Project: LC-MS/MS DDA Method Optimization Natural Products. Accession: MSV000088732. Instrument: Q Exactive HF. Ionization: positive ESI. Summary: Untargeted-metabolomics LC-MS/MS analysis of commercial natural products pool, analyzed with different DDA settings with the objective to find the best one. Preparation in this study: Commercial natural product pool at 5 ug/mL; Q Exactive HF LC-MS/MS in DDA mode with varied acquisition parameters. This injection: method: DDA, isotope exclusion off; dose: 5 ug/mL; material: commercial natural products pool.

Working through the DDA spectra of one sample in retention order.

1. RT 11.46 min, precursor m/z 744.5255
33-100%: [74.097; 107.086 [C8H11+]; 125.096 [C8H13O+]; 149.096 [C10H13O+]]
8-33%: [109.102 [C8H13+]; 123.081 [C8H11O+]; 126.100; 137.096 [C9H13O+]; 139.112 [C9H15O+]; 150.100; 167.107 [C10H15O2+]; 261.185 [C17H25O2+]; 262.188; 279.196 [C17H27O3+]; 280.199; 319.228 [C20H31O3+]; 320.231; 422.299; 444.318; 461.328; 462.329; 618.408]
0-8%: [81.070 [C6H9+]; 83.086 [C6H11+]; 95.086 [C7H11+]; 108.089; 111.081 [C7H11O+]; 121.065 [C8H9O+]; 121.101 [C9H13+]; 127.112 [C8H15O+]; 133.101 [C10H13+]; 143.106 [C8H15O2+]; 179.143 [C12H19O+]; 267.159 [C15H23O4+]; 443.314; 600.393]
Best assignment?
The ion is C40H74NO11+. Confidence 0.99.

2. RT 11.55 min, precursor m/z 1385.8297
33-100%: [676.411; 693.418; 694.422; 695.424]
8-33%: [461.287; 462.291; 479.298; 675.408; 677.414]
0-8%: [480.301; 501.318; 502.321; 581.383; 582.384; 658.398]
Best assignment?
Not annotated.

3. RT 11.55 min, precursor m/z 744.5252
33-100%: [125.096 [C8H13O+]; 149.096 [C10H13O+]]
8-33%: [74.097; 107.086 [C8H11+]; 109.102 [C8H13+]; 123.081 [C8H11O+]; 137.096 [C9H13O+]; 139.112 [C9H15O+]; 167.107 [C10H15O2+]; 261.184 [C17H25O2+]; 267.159 [C15H23O4+]; 279.195 [C17H27O3+]; 319.226 [C20H31O3+]; 421.294 [C25H41O5+]; 443.317; 461.326; 617.404]
0-8%: [83.086 [C6H11+]; 95.086 [C7H11+]; 111.081 [C7H11O+]; 121.065 [C8H9O+]; 121.101 [C9H13+]; 133.102 [C10H13+]; 143.107 [C8H15O2+]; 155.107 [C9H15O2+]; 161.096 [C11H13O+]; 177.127 [C12H17O+]; 179.143 [C12H19O+]; 189.127 [C13H17O+]; 195.138 [C12H19O2+]; 217.123 [C14H17O2+]; 235.132 [C14H19O3+]; 301.216 [C20H29O2+]; 403.283; 425.310 [C21H45O8+]; 599.393]
What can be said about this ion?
The ion is C40H74NO11+. Confidence 0.99.

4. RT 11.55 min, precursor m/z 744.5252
33-100%: [107.086 [C8H11+]; 125.096 [C8H13O+]; 149.096 [C10H13O+]]
8-33%: [74.097; 109.101 [C8H13+]; 123.081 [C8H11O+]; 126.099; 137.096 [C9H13O+]; 139.112 [C9H15O+]; 150.099; 167.107 [C10H15O2+]; 261.185 [C17H25O2+]; 262.188; 279.195 [C17H27O3+]; 280.198; 319.226; 320.228; 422.300; 444.320; 461.326; 462.330; 618.409]
0-8%: [108.089; 111.081 [C7H11O+]; 121.065 [C8H9O+]; 121.101 [C9H13+]; 133.101 [C10H13+]; 143.107 [C8H15O2+]; 177.128 [C12H17O+]; 189.127 [C13H17O+]; 217.123 [C14H17O2+]; 218.141; 404.287; 421.294 [C25H41O5+]; 443.316; 600.394]
Identity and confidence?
The ion is C40H74NO11+. Confidence 0.99.

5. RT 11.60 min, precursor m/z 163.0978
33-100%: [54.035 [C3H4N+]; 81.045 [C4H5N2+ (loss of C4H6N2)]; 122.072 [C6H8N3+ (loss of C2H3N)]; 136.087 [C7H10N3+ (loss of HCN)]; 163.098 [C8H11N4+ (precursor)]]
8-33%: [95.061 [C5H7N2+ (loss of C3H4N2)]]
0-8%: [82.053; 121.076; 123.079; 140.082]
Best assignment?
The ion is C8H11N4+. Confidence 1.00.

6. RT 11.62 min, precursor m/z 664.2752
33-100%: [95.086 [C7H11+]; 107.086 [C8H11+]; 123.081 [C8H11O+]; 151.076 [C9H11O2+]; 272.055]
8-33%: [67.055 [C5H7+]; 93.070 [C7H9+]; 95.050 [C6H7O+]; 105.070 [C8H9+]; 109.065 [C7H9O+]; 109.102 [C8H13+]; 111.081 [C7H11O+]; 119.086 [C9H11+]; 121.065 [C8H9O+]; 121.101 [C9H13+]; 133.101 [C10H13+]; 135.081 [C9H11O+]; 135.117 [C10H15+]; 145.101 [C11H13+]; 147.117 [C11H15+]; 153.091 [C9H13O2+]; 161.096 [C11H13O+]; 163.112 [C11H15O+]; 173.097; 175.112 [C12H15O+]; 179.107 [C11H15O2+]; 191.107 [C12H15O2+]; 220.114]
0-8%: [69.071 [C5H9+]; 81.070 [C6H9+]; 91.055 [C7H7+]; 97.065 [C6H9O+]; 137.096 [C9H13O+]; 149.096 [C10H13O+]; 244.060 [C13H10NO4+]; 394.128 [C22H20NO6+]]
What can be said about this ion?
The ion is C36H42NO11+. Confidence 0.93.

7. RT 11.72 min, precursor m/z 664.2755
33-100%: [95.086 [C7H11+]; 107.086 [C8H11+]; 123.081 [C8H11O+]; 151.075 [C9H11O2+]; 163.112 [C11H15O+]; 272.055 [C14H10NO5+]]
8-33%: [67.055 [C5H7+]; 74.097 [C4H12N+]; 91.055 [C7H7+]; 93.070 [C7H9+]; 95.049 [C6H7O+]; 97.065 [C6H9O+]; 105.070 [C8H9+]; 109.065 [C7H9O+]; 109.101 [C8H13+]; 111.081 [C7H11O+]; 119.085 [C9H11+]; 121.065 [C8H9O+]; 121.101 [C9H13+]; 133.101 [C10H13+]; 135.080 [C9H11O+]; 137.096 [C9H13O+]; 145.101 [C11H13+]; 147.117 [C11H15+]; 153.092 [C9H13O2+]; 161.096 [C11H13O+]; 173.095 [C12H13O+]; 175.112 [C12H15O+]; 179.107 [C11H15O2+]; 191.106 [C12H15O2+]; 220.094; 244.060 [C13H10NO4+]; 394.128 [C22H20NO6+]]
0-8%: [69.071 [C5H9+]; 201.126; 273.064]
Best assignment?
The ion is C36H42NO11+. Confidence 0.93.

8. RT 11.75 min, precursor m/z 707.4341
33-100%: [689.423 [C37H62NaO10+ (loss of H2O)]; 707.433 [C37H64NaO11+ (precursor)]]
8-33%: [475.303 [C26H44NaO6+]; 493.313 [C26H46NaO7+]; 515.334 [C29H48NaO6+]]
0-8%: [457.292 [C26H42NaO5+]; 497.321; 555.367; 595.396; 613.406 [C35H58NaO7+ (loss of C2H6O4)]; 631.418; 671.415]
Best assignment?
C37H64NaO11+; most likely C37H64O11 as [M+Na]+. No structure assigned. Confidence 1.00.
Chance of each structure for C37H64O11 [M+Na]+: CCC1(C2CCC(CC)(C3OC(C4OC(O)(CO)C(C)CC4C)CC3C)O2)CCC2(CC(O)C(C)C(C(C)C(OC)C(C)C(=O)O)O2)O1 0.13; CCC(C(=O)O)C(OC)C(C)C1OC2(CCC(C)(C3CCC(CC)(C4OC(C5OC(O)(CO)C(C)CC5C)CC4C)O3)O2)CC(O)C1C 0.08; CCC1(C2OC(C3OC(O)(CO)C(C)CC3C)CC2C)CCC(C2(C)CCC3(CC(OC)C(C)C(C(C)C(OC)C(C)C(=O)O)O3)O2)O1 0.04; something else 0.75

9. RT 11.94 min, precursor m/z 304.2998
33-100%: [80.050 [C5H6N+]; 129.987]
8-33%: [57.070 [C4H9+]; 62.982; 81.053; 90.977]
0-8%: [64.978]
Best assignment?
Cetylpyridinium, CCCCCCCCCCCCCCCC[n+]1ccccc1 or a close isomer (C21H38N, [M]+). Confidence 0.91.
Chance of each structure for C21H38N [M]+: Cetylpyridinium, CCCCCCCCCCCCCCCC[n+]1ccccc1 0.91; something else 0.09

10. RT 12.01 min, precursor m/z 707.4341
33-100%: [689.423 [C37H62NaO10+ (loss of H2O)]; 707.433 [C37H64NaO11+ (precursor)]]
8-33%: [475.303 [C26H44NaO6+]; 493.313 [C26H46NaO7+]]
0-8%: [457.291; 497.323 [C29H46NaO5+]; 515.335 [C29H48NaO6+]; 577.387; 595.395; 613.408 [C35H58NaO7+ (loss of C2H6O4)]; 631.418 [C35H60NaO8+ (loss of C2H4O3)]; 671.414]
Annotation?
C37H64NaO11+; most likely C37H64O11 as [M+Na]+. No structure assigned. Class: Fatty Acyls. Confidence 1.00.
Chance of each structure for C37H64O11 [M+Na]+: CCC1(C2CCC(CC)(C3OC(C4OC(O)(CO)C(C)CC4C)CC3C)O2)CCC2(CC(O)C(C)C(C(C)C(OC)C(C)C(=O)O)O2)O1 0.13; CCC(C(=O)O)C(OC)C(C)C1OC2(CCC(C)(C3CCC(CC)(C4OC(C5OC(O)(CO)C(C)CC5C)CC4C)O3)O2)CC(O)C1C 0.08; CCC1(C2OC(C3OC(O)(CO)C(C)CC3C)CC2C)CCC(C2(C)CCC3(CC(OC)C(C)C(C(C)C(OC)C(C)C(=O)O)O3)O2)O1 0.04; something else 0.75

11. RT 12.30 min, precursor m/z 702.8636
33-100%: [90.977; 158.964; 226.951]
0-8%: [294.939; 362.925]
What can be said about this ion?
No confident match or formula.

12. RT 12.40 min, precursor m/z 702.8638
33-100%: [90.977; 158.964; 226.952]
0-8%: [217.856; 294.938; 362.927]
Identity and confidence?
Unassigned.

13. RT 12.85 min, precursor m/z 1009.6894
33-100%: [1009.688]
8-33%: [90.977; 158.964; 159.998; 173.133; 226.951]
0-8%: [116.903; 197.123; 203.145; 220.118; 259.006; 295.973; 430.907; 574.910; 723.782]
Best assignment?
Unassigned.

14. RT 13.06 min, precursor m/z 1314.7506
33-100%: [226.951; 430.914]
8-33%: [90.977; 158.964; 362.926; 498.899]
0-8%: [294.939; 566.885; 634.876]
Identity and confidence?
Not annotated.

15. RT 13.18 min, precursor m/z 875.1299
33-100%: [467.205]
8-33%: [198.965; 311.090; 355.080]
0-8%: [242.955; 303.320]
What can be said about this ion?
Unknown.

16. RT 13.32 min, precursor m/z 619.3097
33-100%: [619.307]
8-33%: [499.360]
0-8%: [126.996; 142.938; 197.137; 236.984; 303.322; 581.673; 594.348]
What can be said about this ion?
No annotation.

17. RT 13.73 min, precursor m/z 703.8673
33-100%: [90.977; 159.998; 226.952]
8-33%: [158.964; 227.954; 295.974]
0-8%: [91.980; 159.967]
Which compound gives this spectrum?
No annotation.

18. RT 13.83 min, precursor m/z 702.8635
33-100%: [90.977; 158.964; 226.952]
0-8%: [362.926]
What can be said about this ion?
Not annotated.
